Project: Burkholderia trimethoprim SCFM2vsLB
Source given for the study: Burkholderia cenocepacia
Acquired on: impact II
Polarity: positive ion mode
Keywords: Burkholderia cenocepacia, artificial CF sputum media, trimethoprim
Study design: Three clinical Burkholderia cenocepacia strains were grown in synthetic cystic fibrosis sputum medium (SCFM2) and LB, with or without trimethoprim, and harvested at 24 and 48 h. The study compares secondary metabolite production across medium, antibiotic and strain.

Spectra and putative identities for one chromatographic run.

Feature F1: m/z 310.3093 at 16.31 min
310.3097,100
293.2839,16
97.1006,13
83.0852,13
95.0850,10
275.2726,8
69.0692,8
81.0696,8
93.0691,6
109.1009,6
The ion is C20H40NO+.
Peaks:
  310.3097: C20H40NO+ (precursor)
  293.2839: C20H37O+ (loss of NH3)
  275.2726: C20H35+ (loss of H2O + NH3)
  109.1009: C8H13+
  97.1006: C7H13+
  95.0850: C7H11+
  93.0691: C7H9+
  83.0852: C6H11+
  81.0696: C6H9+
  69.0692: C5H9+

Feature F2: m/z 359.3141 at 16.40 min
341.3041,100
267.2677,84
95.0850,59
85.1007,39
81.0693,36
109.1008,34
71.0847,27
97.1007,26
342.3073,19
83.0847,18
Tentative: MG 18:0 (C21H42O4, [M+H]+).
Peaks:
  341.3041: C21H41O3+ (loss of H2O)
  267.2677: C18H35O+ (loss of C3H8O3)
  109.1008: C8H13+
  97.1007: C7H13+
  95.0850: C7H11+
  85.1007: C6H13+
  83.0847: C6H11+
  81.0693: C6H9+
  71.0847: C5H11+

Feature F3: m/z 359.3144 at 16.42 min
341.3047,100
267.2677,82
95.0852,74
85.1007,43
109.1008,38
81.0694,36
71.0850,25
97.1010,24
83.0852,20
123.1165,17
Tentative: MG 18:0 (C21H42O4, [M+H]+).
Peaks:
  341.3047: C21H41O3+ (loss of H2O)
  267.2677: C18H35O+ (loss of C3H8O3)
  123.1165: C9H15+
  109.1008: C8H13+
  97.1010: C7H13+
  95.0852: C7H11+
  85.1007: C6H13+
  83.0852: C6H11+
  81.0694: C6H9+
  71.0850: C5H11+

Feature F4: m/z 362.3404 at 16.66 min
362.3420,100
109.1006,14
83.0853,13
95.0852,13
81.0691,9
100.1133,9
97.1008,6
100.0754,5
Likely formula C24H43NO ([M+H]+, ion C24H44NO+).
Peaks:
  362.3420: C24H44NO+ (precursor)
  109.1006: C8H13+
  100.0754: C5H10NO+
  97.1008: C7H13+
  95.0852: C7H11+
  83.0853: C6H11+
  81.0691: C6H9+

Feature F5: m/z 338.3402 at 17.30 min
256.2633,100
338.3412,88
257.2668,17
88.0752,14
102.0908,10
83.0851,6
The ion is C22H44NO+.
Peaks:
  338.3412: C22H44NO+ (precursor)
  256.2633: C16H34NO+ (loss of C6H10)
  102.0908: C5H12NO+
  88.0752: C4H10NO+
  83.0851: C6H11+

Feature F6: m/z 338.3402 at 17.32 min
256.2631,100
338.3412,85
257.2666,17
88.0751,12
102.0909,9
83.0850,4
The ion is C22H44NO+. Likely class: Fatty Acyls.
Peaks:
  338.3412: C22H44NO+ (precursor)
  256.2631: C16H34NO+ (loss of C6H10)
  102.0909: C5H12NO+
  88.0751: C4H10NO+
  83.0850: C6H11+

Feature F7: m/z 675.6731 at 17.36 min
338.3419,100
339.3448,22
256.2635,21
The ion is C44H87N2O2+.
Peaks:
  338.3419: C22H44NO+
  256.2635: C16H34NO+

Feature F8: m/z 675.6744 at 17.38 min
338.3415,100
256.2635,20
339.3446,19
The ion is C44H87N2O2+.
Peaks:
  338.3415: C22H44NO+
  256.2635: C16H34NO+

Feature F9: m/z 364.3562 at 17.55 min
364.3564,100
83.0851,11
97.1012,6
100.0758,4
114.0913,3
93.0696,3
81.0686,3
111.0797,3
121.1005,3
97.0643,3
Likely formula C24H45NO ([M+H]+, ion C24H46NO+).
Peaks:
  364.3564: C24H46NO+ (precursor)
  121.1005: C9H13+
  114.0913: C6H12NO+
  111.0797: C7H11O+
  100.0758: C5H10NO+
  97.1012: C7H13+
  97.0643: C6H9O+
  93.0696: C7H9+
  83.0851: C6H11+

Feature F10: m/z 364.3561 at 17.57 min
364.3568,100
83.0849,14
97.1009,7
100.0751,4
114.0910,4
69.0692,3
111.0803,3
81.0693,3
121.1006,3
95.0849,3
Likely formula C24H45NO ([M+H]+, ion C24H46NO+).
Peaks:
  364.3568: C24H46NO+ (precursor)
  121.1006: C9H13+
  114.0910: C6H12NO+
  111.0803: C7H11O+
  100.0751: C5H10NO+
  97.1009: C7H13+
  95.0849: C7H11+
  83.0849: C6H11+
  81.0693: C6H9+
  69.0692: C5H9+

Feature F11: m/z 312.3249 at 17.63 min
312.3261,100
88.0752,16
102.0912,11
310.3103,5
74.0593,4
Likely formula C20H41NO ([M+H]+, ion C20H42NO+).
Peaks:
  312.3261: C20H42NO+ (precursor)
  102.0912: C5H12NO+
  88.0752: C4H10NO+
  74.0593: C3H8NO+
Chance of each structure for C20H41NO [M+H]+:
  Icosanamide, CCCCCCCCCCCCCCCCCCCC(N)=O: 0.46
  other: 0.54

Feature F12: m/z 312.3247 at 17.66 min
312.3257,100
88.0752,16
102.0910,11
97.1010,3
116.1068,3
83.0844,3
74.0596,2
Likely formula C20H41NO ([M+H]+, ion C20H42NO+). Likely class: Fatty Acyls.
Peaks:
  312.3257: C20H42NO+ (precursor)
  116.1068: C6H14NO+
  102.0910: C5H12NO+
  97.1010: C7H13+
  88.0752: C4H10NO+
  83.0844: C6H11+
  74.0596: C3H8NO+
Chance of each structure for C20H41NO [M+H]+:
  Icosanamide, CCCCCCCCCCCCCCCCCCCC(N)=O: 0.50
  3,7,11,15-tetramethylhexadecanamide, CC(C)CCCC(C)CCCC(C)CCCC(C)CC(N)=O: 0.04
  other: 0.46

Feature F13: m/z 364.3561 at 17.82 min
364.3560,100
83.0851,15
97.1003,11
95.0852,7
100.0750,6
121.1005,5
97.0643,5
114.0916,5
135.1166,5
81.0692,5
The ion is C24H46NO+.
Peaks:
  364.3560: C24H46NO+ (precursor)
  135.1166: C10H15+
  121.1005: C9H13+
  114.0916: C6H12NO+
  100.0750: C5H10NO+
  97.1003: C7H13+
  97.0643: C6H9O+
  95.0852: C7H11+
  83.0851: C6H11+
  81.0692: C6H9+

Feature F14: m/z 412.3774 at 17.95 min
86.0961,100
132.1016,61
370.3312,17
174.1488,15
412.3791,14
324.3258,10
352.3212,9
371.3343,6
The ion is C25H50NO3+. Likely class: Carboxylic acids and derivatives.
Peaks:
  412.3791: C25H50NO3+ (precursor)
  370.3312: C22H44NO3+ (loss of C3H6)
  352.3212: C22H42NO2+ (loss of C3H8O)
  324.3258: C21H42NO+ (loss of C4H8O2)
  174.1488: C9H20NO2+
  132.1016: C6H14NO2+
  86.0961: C5H12N+

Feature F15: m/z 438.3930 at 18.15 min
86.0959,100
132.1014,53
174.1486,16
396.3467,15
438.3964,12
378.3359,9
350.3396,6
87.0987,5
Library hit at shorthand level: FA 21:1 amide of leucine | C27H51NO3 | [M+H]+.
Peaks:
  438.3964: C27H52NO3+ (precursor)
  396.3467: C24H46NO3+ (loss of C3H6)
  378.3359: C24H44NO2+ (loss of C3H8O)
  350.3396: C23H44NO+ (loss of C4H8O2)
  174.1486: C9H20NO2+
  132.1014: C6H14NO2+
  86.0959: C5H12N+

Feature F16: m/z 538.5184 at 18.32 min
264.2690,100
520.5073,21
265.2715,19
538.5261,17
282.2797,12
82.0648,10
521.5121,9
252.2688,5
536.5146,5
Head-group and chain ions give ceramide: Cer 18:1;O2/16:0, C34H67NO3, [M+H]+.
Peaks:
  520.5073: C34H66NO2+ (loss of H2O)
  282.2797: C18H36NO+
  264.2690: C18H34N+
  252.2688: C17H34N+
  82.0648: C5H8N+

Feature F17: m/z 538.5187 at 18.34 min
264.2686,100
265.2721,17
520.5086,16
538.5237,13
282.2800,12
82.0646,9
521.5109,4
[M+H]+ of Cer 18:1;O2/16:0, C34H67NO3 (rule-based lipid annotation).
Peaks:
  520.5086: C34H66NO2+ (loss of H2O)
  282.2800: C18H36NO+
  264.2686: C18H34N+
  82.0646: C5H8N+

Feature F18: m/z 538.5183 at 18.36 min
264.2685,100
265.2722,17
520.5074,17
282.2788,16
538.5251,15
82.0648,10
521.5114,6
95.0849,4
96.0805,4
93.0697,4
[M+H]+ of Cer 18:1;O2/16:0, C34H67NO3 (rule-based lipid annotation).
Peaks:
  520.5074: C34H66NO2+ (loss of H2O)
  282.2788: C18H36NO+
  264.2685: C18H34N+
  96.0805: C6H10N+
  95.0849: C7H11+
  93.0697: C7H9+
  82.0648: C5H8N+

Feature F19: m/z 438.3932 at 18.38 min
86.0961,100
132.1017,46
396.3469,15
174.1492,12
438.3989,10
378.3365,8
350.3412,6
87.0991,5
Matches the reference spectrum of FA 21:1 amide of leucine: C27H51NO3, ion [M+H]+. The chain is known only by its carbons and double bonds.
Peaks:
  396.3469: C24H46NO3+ (loss of C3H6)
  378.3365: C24H44NO2+ (loss of C3H8O)
  350.3412: C23H44NO+ (loss of C4H8O2)
  174.1492: C9H20NO2+
  132.1017: C6H14NO2+
  86.0961: C5H12N+

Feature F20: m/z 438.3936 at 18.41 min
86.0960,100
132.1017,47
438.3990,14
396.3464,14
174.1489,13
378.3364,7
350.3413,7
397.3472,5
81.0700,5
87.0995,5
Lipid FA 21:1 amide of leucine (C27H51NO3, [M+H]+), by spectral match.
Peaks:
  396.3464: C24H46NO3+ (loss of C3H6)
  378.3364: C24H44NO2+ (loss of C3H8O)
  350.3413: C23H44NO+ (loss of C4H8O2)
  174.1489: C9H20NO2+
  132.1017: C6H14NO2+
  86.0960: C5H12N+
  81.0700: C6H9+

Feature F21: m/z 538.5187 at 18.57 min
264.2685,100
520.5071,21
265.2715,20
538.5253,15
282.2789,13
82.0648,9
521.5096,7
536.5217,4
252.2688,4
Cer 18:1;O2/16:0, C34H67NO3, [M+H]+; ceramide by its class-specific fragments.
Peaks:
  520.5071: C34H66NO2+ (loss of H2O)
  282.2789: C18H36NO+
  264.2685: C18H34N+
  252.2688: C17H34N+
  82.0648: C5H8N+

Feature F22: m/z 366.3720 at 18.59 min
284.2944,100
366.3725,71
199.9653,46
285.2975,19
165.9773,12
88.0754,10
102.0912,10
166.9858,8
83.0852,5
Likely formula C24H47NO ([M+H]+, ion C24H48NO+).
Peaks:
  366.3725: C24H48NO+ (precursor)
  284.2944: C18H38NO+ (loss of C6H10)
  102.0912: C5H12NO+
  88.0754: C4H10NO+
  83.0852: C6H11+
Chance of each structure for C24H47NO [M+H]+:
  N-cyclohexyloctadecanamide, CCCCCCCCCCCCCCCCCC(=O)NC1CCCCC1: 0.47
  other: 0.53

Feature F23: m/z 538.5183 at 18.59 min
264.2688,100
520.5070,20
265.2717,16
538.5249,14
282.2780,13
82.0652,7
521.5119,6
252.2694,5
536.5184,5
Level 3: Cer 18:1;O2/16:0 | C34H67NO3 | [M+H]+.
Peaks:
  520.5070: C34H66NO2+ (loss of H2O)
  282.2780: C18H36NO+
  264.2688: C18H34N+
  252.2694: C17H34N+
  82.0652: C5H8N+

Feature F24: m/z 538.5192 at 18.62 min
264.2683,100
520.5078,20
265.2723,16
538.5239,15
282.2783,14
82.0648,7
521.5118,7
ceramide; Cer 18:1;O2/16:0; C34H67NO3; [M+H]+.
Peaks:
  538.5239: C34H68NO3+ (precursor)
  520.5078: C34H66NO2+ (loss of H2O)
  282.2783: C18H36NO+
  264.2683: C18H34N+
  82.0648: C5H8N+

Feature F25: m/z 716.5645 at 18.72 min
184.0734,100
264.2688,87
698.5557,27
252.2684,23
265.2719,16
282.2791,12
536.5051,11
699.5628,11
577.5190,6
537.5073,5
Tentative: HexCer 34:1;O3 (C40H77NO9, [M+H]+).
Peaks:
  282.2791: C18H36NO+
  264.2688: C18H34N+
  252.2684: C17H34N+
  184.0734: C9H12O4+•

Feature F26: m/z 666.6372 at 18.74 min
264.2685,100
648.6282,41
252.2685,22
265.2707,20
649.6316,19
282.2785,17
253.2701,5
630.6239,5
Likely formula C42H83NO4 ([M+H]+, ion C42H84NO4+).
Peaks:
  648.6282: C42H82NO3+ (loss of H2O)
  282.2785: C18H36NO+
  264.2685: C18H34N+
  252.2685: C17H34N+

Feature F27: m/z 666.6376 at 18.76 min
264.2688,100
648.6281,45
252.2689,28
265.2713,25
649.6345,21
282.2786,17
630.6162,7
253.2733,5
Likely formula C42H83NO4 ([M+H]+, ion C42H84NO4+).
Peaks:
  648.6281: C42H82NO3+ (loss of H2O)
  630.6162: C42H80NO2+ (loss of 2 H2O)
  282.2786: C18H36NO+
  264.2688: C18H34N+
  252.2689: C17H34N+

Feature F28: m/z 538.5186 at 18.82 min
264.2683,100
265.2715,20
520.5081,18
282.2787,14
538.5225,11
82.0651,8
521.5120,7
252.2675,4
ceramide; Cer 18:1;O2/16:0; C34H67NO3; [M+H]+.
Peaks:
  538.5225: C34H68NO3+ (precursor)
  520.5081: C34H66NO2+ (loss of H2O)
  282.2787: C18H36NO+
  264.2683: C18H34N+
  252.2675: C17H34N+
  82.0651: C5H8N+

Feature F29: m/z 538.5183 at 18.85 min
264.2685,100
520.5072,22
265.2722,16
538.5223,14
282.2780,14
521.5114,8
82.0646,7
Lipid: Cer 18:1;O2/16:0 (C34H67NO3, [M+H]+).
Peaks:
  520.5072: C34H66NO2+ (loss of H2O)
  282.2780: C18H36NO+
  264.2685: C18H34N+
  82.0646: C5H8N+

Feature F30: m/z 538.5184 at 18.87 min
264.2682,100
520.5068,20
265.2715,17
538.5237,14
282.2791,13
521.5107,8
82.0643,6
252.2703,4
ceramide; Cer 18:1;O2/16:0; C34H67NO3; [M+H]+.
Peaks:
  538.5237: C34H68NO3+ (precursor)
  520.5068: C34H66NO2+ (loss of H2O)
  282.2791: C18H36NO+
  264.2682: C18H34N+
  82.0643: C5H8N+

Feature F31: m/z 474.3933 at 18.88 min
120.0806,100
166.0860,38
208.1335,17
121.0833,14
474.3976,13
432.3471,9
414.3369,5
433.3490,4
Likely formula C30H51NO3 ([M+H]+, ion C30H52NO3+).
Peaks:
  474.3976: C30H52NO3+ (precursor)
  432.3471: C27H46NO3+ (loss of C3H6)
  414.3369: C27H44NO2+ (loss of C3H8O)
  208.1335: C12H18NO2+
  166.0860: C9H12NO2+
  120.0806: C8H10N+
Chance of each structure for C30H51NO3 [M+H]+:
  propan-2-yl (2S)-2-(octadecanoylamino)-3-phenylpropanoate, CCCCCCCCCCCCCCCCCC(=O)NC(Cc1ccccc1)C(=O)OC(C)C: 0.17
  Phe-C21:0, CCCCCCCCCCCCCCCCCCCCC(=O)NC(Cc1ccccc1)C(=O)O (in silico): 0.03
  other: 0.80

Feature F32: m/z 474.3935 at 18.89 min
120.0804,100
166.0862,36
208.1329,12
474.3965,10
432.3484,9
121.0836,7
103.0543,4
Likely formula C30H51NO3 ([M+H]+, ion C30H52NO3+). Likely class: Carboxylic acids and derivatives.
Peaks:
  474.3965: C30H52NO3+ (precursor)
  432.3484: C27H46NO3+ (loss of C3H6)
  208.1329: C12H18NO2+
  166.0862: C9H12NO2+
  120.0804: C8H10N+
  103.0543: C8H7+
Chance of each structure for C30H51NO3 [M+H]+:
  propan-2-yl (2S)-2-(octadecanoylamino)-3-phenylpropanoate, CCCCCCCCCCCCCCCCCC(=O)NC(Cc1ccccc1)C(=O)OC(C)C: 0.17
  Phe-C21:0, CCCCCCCCCCCCCCCCCCCCC(=O)NC(Cc1ccccc1)C(=O)O (in silico): 0.03
  other: 0.80

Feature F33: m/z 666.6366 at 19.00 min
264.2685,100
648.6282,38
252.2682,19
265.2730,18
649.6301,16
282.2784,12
Likely formula C42H83NO4 ([M+H]+, ion C42H84NO4+).
Peaks:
  648.6282: C42H82NO3+ (loss of H2O)
  282.2784: C18H36NO+
  264.2685: C18H34N+
  252.2682: C17H34N+

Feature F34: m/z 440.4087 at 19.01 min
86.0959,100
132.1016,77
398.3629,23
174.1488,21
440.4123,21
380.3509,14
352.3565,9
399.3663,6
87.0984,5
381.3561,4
Likely formula C27H53NO3 ([M+H]+, ion C27H54NO3+).
Peaks:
  440.4123: C27H54NO3+ (precursor)
  398.3629: C24H48NO3+ (loss of C3H6)
  380.3509: C24H46NO2+ (loss of C3H8O)
  352.3565: C23H46NO+ (loss of C4H8O2)
  174.1488: C9H20NO2+
  132.1016: C6H14NO2+
  86.0959: C5H12N+
Chance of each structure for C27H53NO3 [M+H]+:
  CCCCCCCCCCCCCCCCCC(=O)NC(CC(C)C)C(=O)OC(C)C (in silico): 0.13
  2-(henicosanoylamino)-4-methylpentanoic acid, CCCCCCCCCCCCCCCCCCCCC(=O)NC(CC(C)C)C(=O)O (in silico): 0.04
  other: 0.83

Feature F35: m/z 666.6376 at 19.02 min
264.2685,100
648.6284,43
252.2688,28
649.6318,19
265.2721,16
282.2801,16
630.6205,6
Likely formula C42H83NO4 ([M+H]+, ion C42H84NO4+). Likely class: Sphingolipids.
Peaks:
  648.6284: C42H82NO3+ (loss of H2O)
  264.2685: C18H34N+
  252.2688: C17H34N+

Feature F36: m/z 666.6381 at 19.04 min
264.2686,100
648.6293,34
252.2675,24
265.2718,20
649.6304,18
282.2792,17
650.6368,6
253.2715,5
Likely formula C42H83NO4 ([M+H]+, ion C42H84NO4+). Likely class: Sphingolipids.
Peaks:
  648.6293: C42H82NO3+ (loss of H2O)
  282.2792: C18H36NO+
  264.2686: C18H34N+
  252.2675: C17H34N+

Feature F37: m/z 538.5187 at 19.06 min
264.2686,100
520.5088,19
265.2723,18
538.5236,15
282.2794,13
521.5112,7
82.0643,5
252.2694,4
ceramide; Cer 18:1;O2/16:0; C34H67NO3; [M+H]+.
Peaks:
  538.5236: C34H68NO3+ (precursor)
  520.5088: C34H66NO2+ (loss of H2O)
  282.2794: C18H36NO+
  264.2686: C18H34N+
  252.2694: C17H34N+
  82.0643: C5H8N+

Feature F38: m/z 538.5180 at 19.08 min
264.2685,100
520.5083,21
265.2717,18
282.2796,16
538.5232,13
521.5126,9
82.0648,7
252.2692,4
Level 3: Cer 18:1;O2/16:0 | C34H67NO3 | [M+H]+.
Peaks:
  538.5232: C34H68NO3+ (precursor)
  520.5083: C34H66NO2+ (loss of H2O)
  282.2796: C18H36NO+
  264.2685: C18H34N+
  252.2692: C17H34N+
  82.0648: C5H8N+
